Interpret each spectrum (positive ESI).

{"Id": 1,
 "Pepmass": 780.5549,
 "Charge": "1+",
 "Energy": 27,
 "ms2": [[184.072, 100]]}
C44H79NO8P+; most likely C44H78NO8P as [M+H]+. No structure assigned. Likely class: Glycerophospholipids. Retention 10.5 min.
Fragment ions: m/z 184.072 C5H15NO4P+

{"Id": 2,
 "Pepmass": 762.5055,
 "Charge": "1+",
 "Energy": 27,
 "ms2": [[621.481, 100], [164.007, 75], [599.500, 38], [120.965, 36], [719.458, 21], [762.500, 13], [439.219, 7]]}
C41H74NNaO8P+; most likely C41H74NO8P as [M+Na]+. No structure assigned. Likely class: Glycerophospholipids. Retention 10.5 min.
Fragment ions: m/z 762.500 C41H74NNaO8P+ (precursor); m/z 719.458 C39H69NaO8P+; m/z 621.481 C39H66NaO4+; m/z 164.007 C2H8NNaO4P+

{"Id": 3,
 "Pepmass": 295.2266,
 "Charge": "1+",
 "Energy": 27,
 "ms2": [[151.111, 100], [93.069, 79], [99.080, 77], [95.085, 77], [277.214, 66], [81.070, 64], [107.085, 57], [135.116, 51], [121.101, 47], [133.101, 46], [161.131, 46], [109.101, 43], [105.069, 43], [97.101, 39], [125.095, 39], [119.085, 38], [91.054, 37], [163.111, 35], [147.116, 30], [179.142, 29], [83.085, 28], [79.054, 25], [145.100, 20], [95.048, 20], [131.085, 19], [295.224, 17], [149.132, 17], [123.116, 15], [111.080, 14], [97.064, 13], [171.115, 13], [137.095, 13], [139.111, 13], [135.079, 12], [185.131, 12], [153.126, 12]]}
The ion is C18H31O3+. Retention 10.5 min.
Fragment ions: m/z 295.224 C18H31O3+ (precursor); m/z 277.214 C18H29O2+; m/z 179.142 C12H19O+; m/z 163.111 C11H15O+; m/z 161.131 C12H17+; m/z 153.126 C10H17O+; m/z 151.111 C10H15O+; m/z 149.132 C11H17+; m/z 147.116 C11H15+; m/z 145.100 C11H13+; m/z 139.111 C9H15O+; m/z 137.095 C9H13O+; m/z 135.116 C10H15+; m/z 135.079 C9H11O+; m/z 133.101 C10H13+; m/z 131.085 C10H11+; m/z 125.095 C8H13O+; m/z 123.116 C9H15+; m/z 121.101 C9H13+; m/z 119.085 C9H11+; m/z 111.080 C7H11O+; m/z 109.101 C8H13+; m/z 107.085 C8H11+; m/z 105.069 C8H9+; m/z 99.080 C6H11O+; m/z 97.101 C7H13+; m/z 97.064 C6H9O+; m/z 95.085 C7H11+; m/z 95.048 C6H7O+; m/z 93.069 C7H9+; m/z 91.054 C7H7+; m/z 83.085 C6H11+; m/z 81.070 C6H9+; m/z 79.054 C6H7+

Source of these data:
Species: Helicoverpa armigera
Acquired on: Thermo Fusion Tribrid Orbitrap
Time: mid response (12-24 h)
Material: whole larvae
Method: positive mode
Medium: artificial diet
Treatment: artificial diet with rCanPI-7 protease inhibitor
Run details: sample source: Mid
Project: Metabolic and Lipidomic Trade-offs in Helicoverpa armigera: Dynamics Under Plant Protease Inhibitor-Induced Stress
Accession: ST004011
